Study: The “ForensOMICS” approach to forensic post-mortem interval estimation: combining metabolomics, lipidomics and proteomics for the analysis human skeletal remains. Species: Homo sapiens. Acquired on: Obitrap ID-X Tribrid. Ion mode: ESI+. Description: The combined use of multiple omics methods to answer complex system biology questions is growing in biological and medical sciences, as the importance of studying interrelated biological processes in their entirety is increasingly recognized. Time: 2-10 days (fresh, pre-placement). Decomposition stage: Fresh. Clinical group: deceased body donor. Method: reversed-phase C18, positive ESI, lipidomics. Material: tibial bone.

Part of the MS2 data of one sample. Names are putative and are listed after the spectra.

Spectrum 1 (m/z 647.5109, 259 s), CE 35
89.0594:37 100.1349:20 121.8440:25 184.0728:100[C5H15NO4P+] 327.9363:20 495.9443:24 518.3780:20 645.3894:21
Spectrum 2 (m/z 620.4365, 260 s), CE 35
89.0593:49[C4H9O2+] 133.0854:32 177.1118:32[C8H17O4+] 190.0293:21 204.9645:22 227.2000:26[C14H27O2+] 233.1893:41[C16H25O+] 277.2150:46[C18H29O2+] 603.4099:60[C32H59O10+ (NH3 lost)] 620.4370:100[C32H62NO10+ (precursor)]
Spectrum 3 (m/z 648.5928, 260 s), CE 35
89.0594:6 95.0852:7[C7H11+] 109.8488:5 109.9001:5 350.3402:10[C23H44NO+] 362.8782:6 549.4880:6 586.5865:6 630.5806:100[C41H76NO3+ (H2O lost)]
Spectrum 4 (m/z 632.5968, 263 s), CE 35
111.9908:9 189.7722:9 230.1401:9 283.1258:8 348.3264:11[C23H42NO+] 350.3399:12[C23H44NO+] 614.5864:100[C41H76NO2+ (H2O lost)] 632.5955:85[C41H78NO3+ (precursor)]
Spectrum 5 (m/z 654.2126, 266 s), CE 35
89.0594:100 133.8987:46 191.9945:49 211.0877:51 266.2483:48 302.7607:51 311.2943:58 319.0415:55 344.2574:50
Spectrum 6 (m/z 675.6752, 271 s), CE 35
81.0696:6[C6H9+] 83.0852:7[C6H11+] 89.0594:2 95.0852:5[C7H11+] 97.1009:7[C7H13+] 100.0753:3 109.1007:4[C8H13+] 111.0800:2 111.1165:3 114.0910:3 121.1008:4[C9H13+] 123.1167:2 133.0856:2 135.1164:5[C10H15+] 142.1222:2 149.1320:3 303.3042:8[C22H39+] 321.3147:22[C22H41O+] 338.3413:100[C22H44NO+]
Spectrum 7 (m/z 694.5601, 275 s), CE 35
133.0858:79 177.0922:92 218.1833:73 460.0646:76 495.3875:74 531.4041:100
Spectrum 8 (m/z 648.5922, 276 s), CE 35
81.0696:5[C6H9+] 260.2931:4 350.3410:14[C23H44NO+] 364.3205:5[C23H42NO2+] 630.5806:100[C41H76NO3+ (H2O lost)] 648.5902:33[C41H78NO4+ (precursor)]
Spectrum 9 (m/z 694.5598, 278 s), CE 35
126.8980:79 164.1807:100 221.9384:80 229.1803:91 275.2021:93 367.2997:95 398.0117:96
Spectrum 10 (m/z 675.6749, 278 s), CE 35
83.0853:10[C6H11+] 89.0595:8 95.0851:5[C7H11+] 97.1010:6[C7H13+] 109.1009:4 113.8615:4 114.0911:5[C6H12NO+] 125.0967:4[C8H13O+] 133.0858:6 184.0724:4 219.2303:4 226.0426:4 303.3040:14[C22H39+] 321.3149:16[C22H41O+] 338.3413:100[C22H44NO+] 370.1525:4 430.2969:4 436.8117:4 551.8536:4 556.1086:4 631.7449:4
Spectrum 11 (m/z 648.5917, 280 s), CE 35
81.0695:3 350.3412:10[C23H44NO+] 364.3206:4 630.5807:100[C41H76NO3+ (H2O lost)] 648.5911:18[C41H78NO4+ (precursor)]
Spectrum 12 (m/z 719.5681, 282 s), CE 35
86.0968:8[C5H12N+] 125.0003:8[C2H6O4P+] 184.0742:100[C12H10NO+] 719.5748:2[C39H80N2O7P+ (precursor)]
Spectrum 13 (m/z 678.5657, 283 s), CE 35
81.0697:21[C6H9+] 91.0541:11[C7H7+] 93.0697:11[C7H9+] 95.0853:14[C7H11+] 107.0853:10[C8H11+] 109.1009:18[C8H13+] 130.1590:10 133.0853:10 243.2095:10[C18H27+] 258.1086:9 261.2209:20[C18H29O+] 322.0987:8 335.2573:47[C21H35O3+] 337.2729:59[C21H37O3+] 405.4308:11 597.4863:75[C39H65O4+ (C2H11NO2 lost)] 615.4966:100[C39H67O5+ (C2H9NO lost)]
Spectrum 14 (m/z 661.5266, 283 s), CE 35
86.0961:8[C5H12N+] 87.0438:2 89.0593:4 124.9995:6[C2H6O4P+] 133.0855:4 184.0729:100[C5H15NO4P+]
Spectrum 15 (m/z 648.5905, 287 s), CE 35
81.0695:5[C6H9+] 84.0804:6[C5H10N+] 93.0694:2 95.0852:2 350.3413:10[C23H44NO+] 364.3202:4 612.5673:2 613.4825:6 630.5803:100[C41H76NO3+ (H2O lost)] 648.5900:24[C41H78NO4+ (precursor)]
Spectrum 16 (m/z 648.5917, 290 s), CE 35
81.0695:5[C6H9+] 84.0804:3 93.0694:4 95.0851:5[C7H11+] 121.1005:2 179.1423:2 277.2156:3 311.2581:3 350.3414:9[C23H44NO+] 364.3213:3 612.5714:2 613.4826:9 630.5808:100[C41H76NO3+ (H2O lost)] 648.5901:28[C41H78NO4+ (precursor)]
Spectrum 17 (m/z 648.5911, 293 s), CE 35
81.0695:2 84.0804:2 93.0696:2 95.0851:3 350.3412:6[C23H44NO+] 364.3206:6[C23H42NO2+] 366.3365:3 612.5711:2 613.4812:3 630.5807:100[C41H76NO3+ (H2O lost)] 648.5901:36[C41H78NO4+ (precursor)]
Spectrum 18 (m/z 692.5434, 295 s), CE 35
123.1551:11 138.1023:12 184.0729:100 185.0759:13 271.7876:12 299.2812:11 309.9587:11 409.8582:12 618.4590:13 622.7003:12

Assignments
1 (647.5109): sphingomyelin; SM 30:1;O2; C35H71N2O6P; [M+H]+. Sum composition; the individual chains are not resolved.
2 (620.4365): C32H62NO10+; most likely C32H58O10 as [M+NH4]+. No structure assigned.
Possible structures for C32H58O10 [M+NH4]+ (probability): 36% Igepal CA, CC(C)(C)CC(C)(C)c1ccc(OCCOCCOCCOCCOCCOCCOCCOCCOCCO)cc1; 17% CCCCCCCCc1ccc(OCCOCCOCCOCCOCCOCCOCCOCCOCCO)cc1; 3% CCCCCCCCc1ccccc1OCCOCCOCCOCCOCCOCCOCCOCCOCCO; 44% none of these
3 (648.5928): C41H78NO4+; most likely C41H77NO4 as [M+H]+. No structure assigned.
4 (632.5968): The ion is C41H78NO3+.
Possible structures for C41H77NO3 [M+H]+ (probability): 7% CCCCCCCCC=CCCCCCCCC(=O)C(C)(C(=O)CCCCCCCC=CCCCCCCCC)N(C)C(C)O; 3% CCCCCCCCC=CCCCCCCCC(=O)C(C)(C(=O)CCCCCCCC=CCCCCCCCC)C(C)(O)CN; 90% none of these
5 (654.2126): No confident match or formula.
6 (675.6752): The ion is C44H87N2O2+.
7 (694.5601): Unassigned.
8 (648.5922): C41H78NO4+; most likely C41H77NO4 as [M+H]+. No structure assigned.
9 (694.5598): Not annotated.
10 (675.6749): The ion is C44H87N2O2+.
11 (648.5917): C41H78NO4+; most likely C41H77NO4 as [M+H]+. No structure assigned.
12 (719.5681): C39H80N2O7P+; most likely C39H79N2O7P as [M+H]+. No structure assigned.
13 (678.5657): The ion is C41H76NO6+. Likely class: Glycerolipids.
14 (661.5266): C36H74N2O6P+; most likely C36H73N2O6P as [M+H]+. No structure assigned. Likely class: Sphingolipids.
15 (648.5905): C41H78NO4+; most likely C41H77NO4 as [M+H]+. No structure assigned.
16 (648.5917): C41H78NO4+; most likely C41H77NO4 as [M+H]+. No structure assigned.
17 (648.5911): C41H78NO4+; most likely C41H77NO4 as [M+H]+. No structure assigned.
18 (692.5434): Unassigned.
